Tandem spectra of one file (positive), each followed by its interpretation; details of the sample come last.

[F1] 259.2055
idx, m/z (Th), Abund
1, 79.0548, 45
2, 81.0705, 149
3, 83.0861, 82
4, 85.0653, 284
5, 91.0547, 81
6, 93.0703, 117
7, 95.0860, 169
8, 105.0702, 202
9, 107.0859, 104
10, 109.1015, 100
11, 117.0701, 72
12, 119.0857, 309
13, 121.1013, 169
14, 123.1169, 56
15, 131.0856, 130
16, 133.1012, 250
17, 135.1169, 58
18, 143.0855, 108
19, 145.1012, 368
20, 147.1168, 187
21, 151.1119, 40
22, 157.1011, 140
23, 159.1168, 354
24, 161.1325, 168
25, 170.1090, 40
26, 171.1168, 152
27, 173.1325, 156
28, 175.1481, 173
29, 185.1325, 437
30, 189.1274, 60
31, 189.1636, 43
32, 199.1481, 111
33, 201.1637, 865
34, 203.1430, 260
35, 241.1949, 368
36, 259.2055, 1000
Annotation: The ion is C18H27O+. Estimated probability 1.00. Observed at 687 s.
Peak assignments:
- 259.2055 = precursor
- 241.1949 = C18H25+
- 203.1430 = C14H19O+
- 201.1637 = C15H21+
- 199.1481 = C15H19+
- 189.1636 = C14H21+
- 189.1274 = C13H17O+
- 185.1325 = C14H17+
- 175.1481 = C13H19+
- 173.1325 = C13H17+
- 171.1168 = C13H15+
- 161.1325 = C12H17+
- 159.1168 = C12H15+
- 157.1011 = C12H13+
- 151.1119 = C10H15O+
- 147.1168 = C11H15+
- 145.1012 = C11H13+
- 143.0855 = C11H11+
- 135.1169 = C10H15+
- 133.1012 = C10H13+
- 131.0856 = C10H11+
- 123.1169 = C9H15+
- 121.1013 = C9H13+
- 119.0857 = C9H11+
- 117.0701 = C9H9+
- 109.1015 = C8H13+
- 107.0859 = C8H11+
- 105.0702 = C8H9+
- 95.0860 = C7H11+
- 93.0703 = C7H9+
- 91.0547 = C7H7+
- 85.0653 = C5H9O+
- 83.0861 = C6H11+
- 81.0705 = C6H9+
- 79.0548 = C6H7+

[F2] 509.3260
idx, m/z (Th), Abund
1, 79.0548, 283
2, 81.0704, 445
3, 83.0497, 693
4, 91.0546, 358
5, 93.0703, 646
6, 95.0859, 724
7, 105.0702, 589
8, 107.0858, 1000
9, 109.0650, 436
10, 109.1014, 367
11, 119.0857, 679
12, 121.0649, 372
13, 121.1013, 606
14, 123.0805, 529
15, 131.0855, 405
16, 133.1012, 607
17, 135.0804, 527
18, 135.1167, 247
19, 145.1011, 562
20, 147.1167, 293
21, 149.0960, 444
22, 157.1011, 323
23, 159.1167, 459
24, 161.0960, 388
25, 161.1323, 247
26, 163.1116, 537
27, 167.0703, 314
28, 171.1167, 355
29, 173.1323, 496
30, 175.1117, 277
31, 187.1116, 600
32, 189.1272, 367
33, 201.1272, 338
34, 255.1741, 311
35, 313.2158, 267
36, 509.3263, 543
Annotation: Ion formula probably C32H45O5+. Estimated probability 0.79. Observed at 733 s.
Peak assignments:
- 509.3263 = precursor
- 313.2158 = C21H29O2+
- 255.1741 = C18H23O+
- 201.1272 = C14H17O+
- 189.1272 = C13H17O+
- 187.1116 = C13H15O+
- 175.1117 = C12H15O+
- 173.1323 = C13H17+
- 171.1167 = C13H15+
- 167.0703 = C9H11O3+
- 163.1116 = C11H15O+
- 161.1323 = C12H17+
- 161.0960 = C11H13O+
- 159.1167 = C12H15+
- 157.1011 = C12H13+
- 149.0960 = C10H13O+
- 147.1167 = C11H15+
- 145.1011 = C11H13+
- 135.1167 = C10H15+
- 135.0804 = C9H11O+
- 133.1012 = C10H13+
- 131.0855 = C10H11+
- 123.0805 = C8H11O+
- 121.1013 = C9H13+
- 121.0649 = C8H9O+
- 119.0857 = C9H11+
- 109.1014 = C8H13+
- 109.0650 = C7H9O+
- 107.0858 = C8H11+
- 105.0702 = C8H9+
- 95.0859 = C7H11+
- 93.0703 = C7H9+
- 91.0546 = C7H7+
- 83.0497 = C5H7O+
- 81.0704 = C6H9+
- 79.0548 = C6H7+

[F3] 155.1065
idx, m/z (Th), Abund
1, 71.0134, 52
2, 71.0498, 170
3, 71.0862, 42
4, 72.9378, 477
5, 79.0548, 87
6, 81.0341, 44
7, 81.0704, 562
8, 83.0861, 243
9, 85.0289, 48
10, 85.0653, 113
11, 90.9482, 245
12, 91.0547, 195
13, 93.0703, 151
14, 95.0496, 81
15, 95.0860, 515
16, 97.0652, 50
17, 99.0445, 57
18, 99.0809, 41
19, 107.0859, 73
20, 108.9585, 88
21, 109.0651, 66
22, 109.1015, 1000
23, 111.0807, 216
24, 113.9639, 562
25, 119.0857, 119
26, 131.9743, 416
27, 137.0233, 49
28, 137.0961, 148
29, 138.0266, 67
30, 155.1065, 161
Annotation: C9H15O2+; most likely C9H14O2 as [M+H]+. No structure assigned. Estimated probability 0.92. Observed at 680 s.
Structure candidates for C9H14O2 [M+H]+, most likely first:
- 3-ethyl-2-ethylidenepentanedial, CC=C(C=O)C(CC)CC=O: 6%
- 5,5-dimethyl-3-methylideneoxepan-2-one, C=C1CC(C)(C)CCOC1=O: 3%
- 3-methylidene-4-propan-2-yloxan-2-one, C=C1C(=O)OCCC1C(C)C: 3%
- none of these: 88%
Peak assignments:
- 155.1065 = precursor
- 137.0961 = C9H13O+
- 119.0857 = C9H11+
- 111.0807 = C7H11O+
- 109.1015 = C8H13+
- 109.0651 = C7H9O+
- 107.0859 = C8H11+
- 99.0809 = C6H11O+
- 99.0445 = C5H7O2+
- 97.0652 = C6H9O+
- 95.0860 = C7H11+
- 95.0496 = C6H7O+
- 93.0703 = C7H9+
- 91.0547 = C7H7+
- 85.0653 = C5H9O+
- 85.0289 = C4H5O2+
- 83.0861 = C6H11+
- 81.0704 = C6H9+
- 81.0341 = C5H5O+
- 79.0548 = C6H7+
- 71.0862 = C5H11+
- 71.0498 = C4H7O+
- 71.0134 = C3H3O2+

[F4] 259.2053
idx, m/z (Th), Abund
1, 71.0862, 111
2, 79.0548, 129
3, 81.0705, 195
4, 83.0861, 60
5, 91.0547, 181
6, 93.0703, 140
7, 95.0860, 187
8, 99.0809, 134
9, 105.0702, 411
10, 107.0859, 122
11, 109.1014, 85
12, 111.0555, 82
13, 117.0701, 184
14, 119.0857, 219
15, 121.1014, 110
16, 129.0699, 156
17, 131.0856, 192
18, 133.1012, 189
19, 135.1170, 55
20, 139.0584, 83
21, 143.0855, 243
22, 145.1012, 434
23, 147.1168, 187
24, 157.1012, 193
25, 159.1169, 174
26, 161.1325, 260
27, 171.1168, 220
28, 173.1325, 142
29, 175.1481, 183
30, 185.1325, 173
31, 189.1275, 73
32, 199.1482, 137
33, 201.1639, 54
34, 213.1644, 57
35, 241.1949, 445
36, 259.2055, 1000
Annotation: Formula only (level 4): ion C18H27O+; adduct uncertain. Observed at 719 s.
Peak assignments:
- 259.2055 = precursor
- 241.1949 = C18H25+
- 213.1644 = C16H21+
- 201.1639 = C15H21+
- 199.1482 = C15H19+
- 189.1275 = C13H17O+
- 185.1325 = C14H17+
- 175.1481 = C13H19+
- 173.1325 = C13H17+
- 171.1168 = C13H15+
- 161.1325 = C12H17+
- 159.1169 = C12H15+
- 157.1012 = C12H13+
- 147.1168 = C11H15+
- 145.1012 = C11H13+
- 143.0855 = C11H11+
- 135.1170 = C10H15+
- 133.1012 = C10H13+
- 131.0856 = C10H11+
- 129.0699 = C10H9+
- 121.1014 = C9H13+
- 119.0857 = C9H11+
- 117.0701 = C9H9+
- 109.1014 = C8H13+
- 107.0859 = C8H11+
- 105.0702 = C8H9+
- 99.0809 = C6H11O+
- 95.0860 = C7H11+
- 93.0703 = C7H9+
- 91.0547 = C7H7+
- 83.0861 = C6H11+
- 81.0705 = C6H9+
- 79.0548 = C6H7+
- 71.0862 = C5H11+

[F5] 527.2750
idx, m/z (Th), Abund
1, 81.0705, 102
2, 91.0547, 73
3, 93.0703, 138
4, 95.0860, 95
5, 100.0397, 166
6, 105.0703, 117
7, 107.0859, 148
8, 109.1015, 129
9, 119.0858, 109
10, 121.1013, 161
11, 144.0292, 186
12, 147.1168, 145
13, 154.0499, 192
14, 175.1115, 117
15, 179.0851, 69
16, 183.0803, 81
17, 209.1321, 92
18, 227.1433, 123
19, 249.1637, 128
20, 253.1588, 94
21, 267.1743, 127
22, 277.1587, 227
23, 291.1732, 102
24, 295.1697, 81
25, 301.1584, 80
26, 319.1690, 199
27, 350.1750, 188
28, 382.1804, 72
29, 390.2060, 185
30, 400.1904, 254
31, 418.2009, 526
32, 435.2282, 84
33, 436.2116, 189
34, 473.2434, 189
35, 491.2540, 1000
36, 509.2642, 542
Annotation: C29H39N2O7+; most likely C29H38N2O7 as [M+H]+. No structure assigned. Estimated probability 0.93. Observed at 713 s.
Structure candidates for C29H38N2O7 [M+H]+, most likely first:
- 10-epi-hydroxymaltophilin, CCC1CC2CC3C4CC=CC(=O)NCCC(O)C5NC(=O)C(=C(O)C=CC4CC(=O)C3C2(O)C1C)C5=O: 18%
- none of these: 82%
Peak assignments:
- 509.2642 = C29H37N2O6+
- 491.2540 = C29H35N2O5+
- 473.2434 = C29H33N2O4+
- 436.2116 = C26H30NO5+
- 435.2282 = C26H31N2O4+
- 418.2009 = C26H28NO4+
- 400.1904 = C26H26NO3+
- 390.2060 = C25H28NO3+
- 382.1804 = C26H24NO2+
- 350.1750 = C22H24NO3+
- 319.1690 = C22H23O2+
- 301.1584 = C22H21O+
- 295.1697 = C20H23O2+
- 277.1587 = C20H21O+
- 267.1743 = C19H23O+
- 253.1588 = C18H21O+
- 249.1637 = C19H21+
- 227.1433 = C16H19O+
- 209.1321 = C16H17+
- 183.0803 = C13H11O+
- 179.0851 = C14H11+
- 175.1115 = C12H15O+
- 154.0499 = C7H8NO3+
- 147.1168 = C11H15+
- 144.0292 = C5H6NO4+
- 121.1013 = C9H13+
- 119.0858 = C9H11+
- 109.1015 = C8H13+
- 107.0859 = C8H11+
- 105.0703 = C8H9+
- 100.0397 = C4H6NO2+
- 95.0860 = C7H11+
- 93.0703 = C7H9+
- 91.0547 = C7H7+
- 81.0705 = C6H9+

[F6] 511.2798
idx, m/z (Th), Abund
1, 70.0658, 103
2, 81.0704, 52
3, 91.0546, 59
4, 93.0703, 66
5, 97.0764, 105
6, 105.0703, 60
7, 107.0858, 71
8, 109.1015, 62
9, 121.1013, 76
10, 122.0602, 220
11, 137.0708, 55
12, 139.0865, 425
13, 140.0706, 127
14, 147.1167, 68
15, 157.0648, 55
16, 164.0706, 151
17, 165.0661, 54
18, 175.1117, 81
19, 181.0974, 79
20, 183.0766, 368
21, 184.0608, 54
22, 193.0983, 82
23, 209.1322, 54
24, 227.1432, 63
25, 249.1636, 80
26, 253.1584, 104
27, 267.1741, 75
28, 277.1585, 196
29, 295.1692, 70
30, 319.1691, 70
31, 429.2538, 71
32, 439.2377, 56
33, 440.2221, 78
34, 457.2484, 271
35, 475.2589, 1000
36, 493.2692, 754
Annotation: The ion is C29H39N2O6+. Estimated probability 1.00. Observed at 699 s.
Peak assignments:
- 493.2692 = C29H37N2O5+
- 475.2589 = C29H35N2O4+
- 457.2484 = C29H33N2O3+
- 440.2221 = C29H30NO3+
- 439.2377 = C29H31N2O2+
- 429.2538 = C28H33N2O2+
- 319.1691 = C22H23O2+
- 295.1692 = C20H23O2+
- 277.1585 = C20H21O+
- 267.1741 = C19H23O+
- 253.1584 = C18H21O+
- 249.1636 = C19H21+
- 227.1432 = C16H19O+
- 209.1322 = C16H17+
- 193.0983 = C10H13N2O2+
- 184.0608 = C8H10NO4+
- 183.0766 = C8H11N2O3+
- 181.0974 = C9H13N2O2+
- 175.1117 = C12H15O+
- 165.0661 = C8H9N2O2+
- 164.0706 = C9H10NO2+
- 157.0648 = C11H9O+
- 147.1167 = C11H15+
- 140.0706 = C7H10NO2+
- 139.0865 = C7H11N2O+
- 137.0708 = C7H9N2O+
- 122.0602 = C7H8NO+
- 121.1013 = C9H13+
- 109.1015 = C8H13+
- 107.0858 = C8H11+
- 105.0703 = C8H9+
- 97.0764 = C5H9N2+
- 93.0703 = C7H9+
- 91.0546 = C7H7+
- 81.0704 = C6H9+
- 70.0658 = C4H8N+

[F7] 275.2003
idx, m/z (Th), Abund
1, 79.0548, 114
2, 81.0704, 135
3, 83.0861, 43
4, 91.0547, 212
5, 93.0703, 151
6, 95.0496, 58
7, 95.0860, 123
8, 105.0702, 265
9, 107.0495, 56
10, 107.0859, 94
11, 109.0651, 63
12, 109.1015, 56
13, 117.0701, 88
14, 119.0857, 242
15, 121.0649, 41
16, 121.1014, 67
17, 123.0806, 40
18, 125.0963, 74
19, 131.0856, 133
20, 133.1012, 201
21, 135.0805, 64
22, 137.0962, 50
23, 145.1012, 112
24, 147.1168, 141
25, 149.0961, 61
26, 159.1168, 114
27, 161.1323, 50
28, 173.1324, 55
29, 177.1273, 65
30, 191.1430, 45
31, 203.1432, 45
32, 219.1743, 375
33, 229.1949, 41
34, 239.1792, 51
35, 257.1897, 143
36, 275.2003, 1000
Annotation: The ion is C18H27O2+. Estimated probability 1.00. Observed at 721 s.
Peak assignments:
- 275.2003 = precursor
- 257.1897 = C18H25O+
- 239.1792 = C18H23+
- 229.1949 = C17H25+
- 219.1743 = C15H23O+
- 203.1432 = C14H19O+
- 191.1430 = C13H19O+
- 177.1273 = C12H17O+
- 173.1324 = C13H17+
- 161.1323 = C12H17+
- 159.1168 = C12H15+
- 149.0961 = C10H13O+
- 147.1168 = C11H15+
- 145.1012 = C11H13+
- 137.0962 = C9H13O+
- 135.0805 = C9H11O+
- 133.1012 = C10H13+
- 131.0856 = C10H11+
- 125.0963 = C8H13O+
- 123.0806 = C8H11O+
- 121.1014 = C9H13+
- 121.0649 = C8H9O+
- 119.0857 = C9H11+
- 117.0701 = C9H9+
- 109.1015 = C8H13+
- 109.0651 = C7H9O+
- 107.0859 = C8H11+
- 107.0495 = C7H7O+
- 105.0702 = C8H9+
- 95.0860 = C7H11+
- 95.0496 = C6H7O+
- 93.0703 = C7H9+
- 91.0547 = C7H7+
- 83.0861 = C6H11+
- 81.0704 = C6H9+
- 79.0548 = C6H7+

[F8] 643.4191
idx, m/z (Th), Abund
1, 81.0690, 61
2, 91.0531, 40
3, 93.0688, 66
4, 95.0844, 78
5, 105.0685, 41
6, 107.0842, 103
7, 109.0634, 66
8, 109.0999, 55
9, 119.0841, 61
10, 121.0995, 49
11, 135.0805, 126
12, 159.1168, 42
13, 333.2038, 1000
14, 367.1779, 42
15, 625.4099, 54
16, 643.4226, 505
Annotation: Unknown. Observed at 707 s.

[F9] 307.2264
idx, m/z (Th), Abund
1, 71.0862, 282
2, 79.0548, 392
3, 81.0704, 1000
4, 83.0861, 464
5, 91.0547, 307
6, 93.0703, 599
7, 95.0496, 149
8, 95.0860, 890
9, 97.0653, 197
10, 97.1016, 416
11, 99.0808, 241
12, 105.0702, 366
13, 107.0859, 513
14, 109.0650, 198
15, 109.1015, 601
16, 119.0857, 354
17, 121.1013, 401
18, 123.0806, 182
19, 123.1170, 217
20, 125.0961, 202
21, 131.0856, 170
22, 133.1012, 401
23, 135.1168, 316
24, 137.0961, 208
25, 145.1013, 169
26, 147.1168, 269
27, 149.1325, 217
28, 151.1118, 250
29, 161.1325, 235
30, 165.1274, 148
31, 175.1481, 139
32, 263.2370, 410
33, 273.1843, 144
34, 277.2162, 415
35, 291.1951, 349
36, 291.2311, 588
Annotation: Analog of FA 18:4; mass difference +30.0106, +CH2O. Ion C19H31O3+, neutral C19H30O3. Treat the relationship as a lead only. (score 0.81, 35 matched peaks). Observed at 714 s.
Peak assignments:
- 277.2162 = C18H29O2+
- 175.1481 = C13H19+
- 165.1274 = C11H17O+
- 161.1325 = C12H17+
- 151.1118 = C10H15O+
- 149.1325 = C11H17+
- 147.1168 = C11H15+
- 145.1013 = C11H13+
- 137.0961 = C9H13O+
- 135.1168 = C10H15+
- 133.1012 = C10H13+
- 131.0856 = C10H11+
- 125.0961 = C8H13O+
- 123.1170 = C9H15+
- 123.0806 = C8H11O+
- 121.1013 = C9H13+
- 119.0857 = C9H11+
- 109.1015 = C8H13+
- 109.0650 = C7H9O+
- 107.0859 = C8H11+
- 105.0702 = C8H9+
- 99.0808 = C6H11O+
- 97.1016 = C7H13+
- 97.0653 = C6H9O+
- 95.0860 = C7H11+
- 95.0496 = C6H7O+
- 93.0703 = C7H9+
- 91.0547 = C7H7+
- 83.0861 = C6H11+
- 81.0704 = C6H9+
- 79.0548 = C6H7+
- 71.0862 = C5H11+

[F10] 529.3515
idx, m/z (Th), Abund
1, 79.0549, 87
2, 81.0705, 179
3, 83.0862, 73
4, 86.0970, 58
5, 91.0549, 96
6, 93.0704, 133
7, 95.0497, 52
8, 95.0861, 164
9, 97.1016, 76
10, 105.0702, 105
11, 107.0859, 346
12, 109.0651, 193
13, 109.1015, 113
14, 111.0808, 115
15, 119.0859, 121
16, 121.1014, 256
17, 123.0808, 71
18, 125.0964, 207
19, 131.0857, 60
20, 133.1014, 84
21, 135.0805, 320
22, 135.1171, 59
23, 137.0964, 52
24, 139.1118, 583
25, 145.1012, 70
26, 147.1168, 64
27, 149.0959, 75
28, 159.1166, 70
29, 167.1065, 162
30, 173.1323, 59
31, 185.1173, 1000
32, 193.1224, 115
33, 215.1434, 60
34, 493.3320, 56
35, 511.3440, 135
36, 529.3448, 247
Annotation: The ion is C32H49O6+. Estimated probability 0.97. Observed at 652 s.
Peak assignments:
- 511.3440 = C32H47O5+
- 493.3320 = C32H45O4+
- 215.1434 = C15H19O+
- 193.1224 = C12H17O2+
- 185.1173 = C10H17O3+
- 173.1323 = C13H17+
- 167.1065 = C10H15O2+
- 159.1166 = C12H15+
- 149.0959 = C10H13O+
- 147.1168 = C11H15+
- 145.1012 = C11H13+
- 139.1118 = C9H15O+
- 137.0964 = C9H13O+
- 135.1171 = C10H15+
- 135.0805 = C9H11O+
- 133.1014 = C10H13+
- 131.0857 = C10H11+
- 125.0964 = C8H13O+
- 123.0808 = C8H11O+
- 121.1014 = C9H13+
- 119.0859 = C9H11+
- 111.0808 = C7H11O+
- 109.1015 = C8H13+
- 109.0651 = C7H9O+
- 107.0859 = C8H11+
- 105.0702 = C8H9+
- 97.1016 = C7H13+
- 95.0861 = C7H11+
- 95.0497 = C6H7O+
- 93.0704 = C7H9+
- 91.0549 = C7H7+
- 83.0862 = C6H11+
- 81.0705 = C6H9+
- 79.0549 = C6H7+

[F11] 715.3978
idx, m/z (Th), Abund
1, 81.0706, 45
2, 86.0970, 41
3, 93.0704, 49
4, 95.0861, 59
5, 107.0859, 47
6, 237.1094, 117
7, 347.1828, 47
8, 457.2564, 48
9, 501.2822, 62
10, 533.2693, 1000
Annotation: Not annotated. Observed at 684 s.

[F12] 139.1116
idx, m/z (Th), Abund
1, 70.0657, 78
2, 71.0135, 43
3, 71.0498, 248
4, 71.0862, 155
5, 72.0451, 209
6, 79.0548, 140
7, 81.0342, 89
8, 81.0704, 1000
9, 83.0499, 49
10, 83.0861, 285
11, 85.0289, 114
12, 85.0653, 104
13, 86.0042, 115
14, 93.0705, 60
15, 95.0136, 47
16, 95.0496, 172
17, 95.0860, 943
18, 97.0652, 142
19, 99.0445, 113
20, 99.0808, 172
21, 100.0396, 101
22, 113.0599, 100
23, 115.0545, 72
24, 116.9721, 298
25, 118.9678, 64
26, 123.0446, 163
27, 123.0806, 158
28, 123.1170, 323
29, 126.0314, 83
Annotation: The ion is C9H15O+. Estimated probability 0.99. Observed at 691 s.
Peak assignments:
- 123.0806 = C8H11O+
- 99.0808 = C6H11O+
- 97.0652 = C6H9O+
- 95.0860 = C7H11+
- 95.0496 = C6H7O+
- 93.0705 = C7H9+
- 85.0653 = C5H9O+
- 83.0861 = C6H11+
- 83.0499 = C5H7O+
- 81.0704 = C6H9+
- 81.0342 = C5H5O+
- 79.0548 = C6H7+
- 71.0862 = C5H11+
- 71.0498 = C4H7O+

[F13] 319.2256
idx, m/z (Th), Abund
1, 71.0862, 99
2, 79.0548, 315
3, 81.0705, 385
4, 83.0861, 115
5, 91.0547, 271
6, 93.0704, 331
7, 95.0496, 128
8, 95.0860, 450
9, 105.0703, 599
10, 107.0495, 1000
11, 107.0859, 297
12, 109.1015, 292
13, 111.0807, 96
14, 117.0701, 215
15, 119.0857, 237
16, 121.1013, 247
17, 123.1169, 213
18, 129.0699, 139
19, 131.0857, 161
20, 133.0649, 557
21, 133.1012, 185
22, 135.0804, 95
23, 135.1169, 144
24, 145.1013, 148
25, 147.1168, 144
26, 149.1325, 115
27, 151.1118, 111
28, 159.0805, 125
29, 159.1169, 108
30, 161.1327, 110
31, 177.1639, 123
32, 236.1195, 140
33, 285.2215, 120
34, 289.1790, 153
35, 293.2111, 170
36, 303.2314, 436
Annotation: Ion formula probably C20H31O3+. Estimated probability 0.80. Observed at 717 s.
Peak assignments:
- 293.2111 = C18H29O3+
- 177.1639 = C13H21+
- 161.1327 = C12H17+
- 159.1169 = C12H15+
- 159.0805 = C11H11O+
- 151.1118 = C10H15O+
- 149.1325 = C11H17+
- 147.1168 = C11H15+
- 145.1013 = C11H13+
- 135.1169 = C10H15+
- 135.0804 = C9H11O+
- 133.1012 = C10H13+
- 133.0649 = C9H9O+
- 131.0857 = C10H11+
- 129.0699 = C10H9+
- 123.1169 = C9H15+
- 121.1013 = C9H13+
- 119.0857 = C9H11+
- 117.0701 = C9H9+
- 111.0807 = C7H11O+
- 109.1015 = C8H13+
- 107.0859 = C8H11+
- 107.0495 = C7H7O+
- 105.0703 = C8H9+
- 95.0860 = C7H11+
- 95.0496 = C6H7O+
- 93.0704 = C7H9+
- 91.0547 = C7H7+
- 83.0861 = C6H11+
- 81.0705 = C6H9+
- 79.0548 = C6H7+
- 71.0862 = C5H11+

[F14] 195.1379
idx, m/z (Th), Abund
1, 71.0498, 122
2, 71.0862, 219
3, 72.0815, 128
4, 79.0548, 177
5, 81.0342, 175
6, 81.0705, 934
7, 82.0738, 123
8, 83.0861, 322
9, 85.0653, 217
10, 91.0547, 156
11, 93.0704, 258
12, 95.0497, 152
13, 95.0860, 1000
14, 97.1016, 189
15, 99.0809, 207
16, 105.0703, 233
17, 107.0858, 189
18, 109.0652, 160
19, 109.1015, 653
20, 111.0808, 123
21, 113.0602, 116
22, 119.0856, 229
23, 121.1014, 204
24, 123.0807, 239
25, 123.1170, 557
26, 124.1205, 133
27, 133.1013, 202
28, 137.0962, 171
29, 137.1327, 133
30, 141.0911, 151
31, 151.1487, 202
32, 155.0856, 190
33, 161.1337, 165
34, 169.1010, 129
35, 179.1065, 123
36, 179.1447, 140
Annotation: The ion is C12H19O2+. Estimated probability 1.00. Observed at 689 s.
Peak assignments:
- 179.1065 = C11H15O2+
- 151.1487 = C11H19+
- 141.0911 = C8H13O2+
- 137.1327 = C10H17+
- 137.0962 = C9H13O+
- 133.1013 = C10H13+
- 123.1170 = C9H15+
- 123.0807 = C8H11O+
- 121.1014 = C9H13+
- 119.0856 = C9H11+
- 113.0602 = C6H9O2+
- 111.0808 = C7H11O+
- 109.1015 = C8H13+
- 109.0652 = C7H9O+
- 107.0858 = C8H11+
- 105.0703 = C8H9+
- 99.0809 = C6H11O+
- 97.1016 = C7H13+
- 95.0860 = C7H11+
- 95.0497 = C6H7O+
- 93.0704 = C7H9+
- 91.0547 = C7H7+
- 85.0653 = C5H9O+
- 83.0861 = C6H11+
- 81.0705 = C6H9+
- 81.0342 = C5H5O+
- 79.0548 = C6H7+
- 71.0862 = C5H11+
- 71.0498 = C4H7O+

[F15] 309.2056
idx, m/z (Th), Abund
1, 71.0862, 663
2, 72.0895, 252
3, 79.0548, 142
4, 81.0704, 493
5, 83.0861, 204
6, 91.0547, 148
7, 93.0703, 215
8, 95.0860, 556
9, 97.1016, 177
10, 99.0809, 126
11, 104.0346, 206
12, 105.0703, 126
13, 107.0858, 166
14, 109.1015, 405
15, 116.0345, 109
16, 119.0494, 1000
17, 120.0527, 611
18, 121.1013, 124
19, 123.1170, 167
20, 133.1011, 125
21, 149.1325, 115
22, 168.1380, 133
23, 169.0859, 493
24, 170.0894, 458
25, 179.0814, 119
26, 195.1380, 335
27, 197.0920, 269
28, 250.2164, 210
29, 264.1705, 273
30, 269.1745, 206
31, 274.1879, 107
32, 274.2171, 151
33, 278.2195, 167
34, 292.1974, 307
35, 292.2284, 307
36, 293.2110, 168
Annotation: The ion is C18H29O4+. Estimated probability 0.95. Observed at 685 s.
Peak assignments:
- 269.1745 = C15H25O4+
- 195.1380 = C12H19O2+
- 169.0859 = C9H13O3+
- 149.1325 = C11H17+
- 133.1011 = C10H13+
- 123.1170 = C9H15+
- 121.1013 = C9H13+
- 119.0494 = C8H7O+
- 109.1015 = C8H13+
- 107.0858 = C8H11+
- 105.0703 = C8H9+
- 99.0809 = C6H11O+
- 97.1016 = C7H13+
- 95.0860 = C7H11+
- 93.0703 = C7H9+
- 91.0547 = C7H7+
- 83.0861 = C6H11+
- 81.0704 = C6H9+
- 79.0548 = C6H7+
- 71.0862 = C5H11+

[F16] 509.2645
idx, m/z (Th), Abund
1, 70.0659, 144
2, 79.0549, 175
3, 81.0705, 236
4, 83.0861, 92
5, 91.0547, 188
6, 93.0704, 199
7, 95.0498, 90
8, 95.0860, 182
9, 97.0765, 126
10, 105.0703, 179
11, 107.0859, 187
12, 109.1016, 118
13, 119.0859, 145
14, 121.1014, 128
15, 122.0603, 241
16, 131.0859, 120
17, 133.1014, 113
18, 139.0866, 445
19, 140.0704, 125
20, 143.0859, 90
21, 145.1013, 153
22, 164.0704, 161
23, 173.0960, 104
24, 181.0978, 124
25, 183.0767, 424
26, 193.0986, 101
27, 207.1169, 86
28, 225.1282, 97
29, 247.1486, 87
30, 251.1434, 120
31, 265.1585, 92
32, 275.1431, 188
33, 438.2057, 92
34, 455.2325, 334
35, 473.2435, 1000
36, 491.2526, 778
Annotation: C29H37N2O6+; most likely C29H36N2O6 as [M+H]+. No structure assigned. Likely class: Prenol lipids. Estimated probability 0.97. Observed at 675 s.
Peak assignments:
- 473.2435 = C29H33N2O4+
- 455.2325 = C29H31N2O3+
- 438.2057 = C29H28NO3+
- 275.1431 = C20H19O+
- 265.1585 = C19H21O+
- 251.1434 = C18H19O+
- 247.1486 = C19H19+
- 225.1282 = C16H17O+
- 207.1169 = C16H15+
- 183.0767 = C8H11N2O3+
- 181.0978 = C9H13N2O2+
- 173.0960 = C12H13O+
- 164.0704 = C9H10NO2+
- 145.1013 = C11H13+
- 143.0859 = C11H11+
- 140.0704 = C7H10NO2+
- 139.0866 = C7H11N2O+
- 133.1014 = C10H13+
- 131.0859 = C10H11+
- 122.0603 = C7H8NO+
- 121.1014 = C9H13+
- 119.0859 = C9H11+
- 109.1016 = C8H13+
- 107.0859 = C8H11+
- 105.0703 = C8H9+
- 97.0765 = C5H9N2+
- 95.0860 = C7H11+
- 95.0498 = C6H7O+
- 93.0704 = C7H9+
- 91.0547 = C7H7+
- 83.0861 = C6H11+
- 81.0705 = C6H9+
- 79.0549 = C6H7+
- 70.0659 = C4H8N+

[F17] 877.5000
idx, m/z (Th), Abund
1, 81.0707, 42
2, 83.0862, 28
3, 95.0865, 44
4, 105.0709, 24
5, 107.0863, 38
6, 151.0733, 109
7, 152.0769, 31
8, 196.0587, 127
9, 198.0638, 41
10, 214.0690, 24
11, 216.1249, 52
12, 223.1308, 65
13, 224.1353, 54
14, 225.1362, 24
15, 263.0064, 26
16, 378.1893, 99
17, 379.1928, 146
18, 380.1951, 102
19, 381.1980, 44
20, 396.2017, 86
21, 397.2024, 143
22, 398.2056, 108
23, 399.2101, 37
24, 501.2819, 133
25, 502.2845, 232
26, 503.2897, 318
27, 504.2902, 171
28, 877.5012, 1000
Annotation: Unassigned. Observed at 737 s.

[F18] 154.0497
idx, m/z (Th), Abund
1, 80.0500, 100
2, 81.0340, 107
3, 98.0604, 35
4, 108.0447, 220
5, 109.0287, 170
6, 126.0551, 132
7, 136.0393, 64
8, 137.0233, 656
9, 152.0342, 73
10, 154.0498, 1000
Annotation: C7H8NO3+; most likely C7H7NO3 as [M+H]+. No structure assigned. Estimated probability 0.76. Observed at 650 s.
Peak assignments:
- 154.0498 = precursor
- 137.0233 = C7H5O3+
- 136.0393 = C7H6NO2+
- 126.0551 = C6H8NO2+
- 109.0287 = C6H5O2+
- 108.0447 = C6H6NO+
- 98.0604 = C5H8NO+
- 81.0340 = C5H5O+
- 80.0500 = C5H6N+

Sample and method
Source: Streptomyces clavuligerus
Run details: strain: ATCC 27064
Dataset: Streptomyces clavuligerus Lab
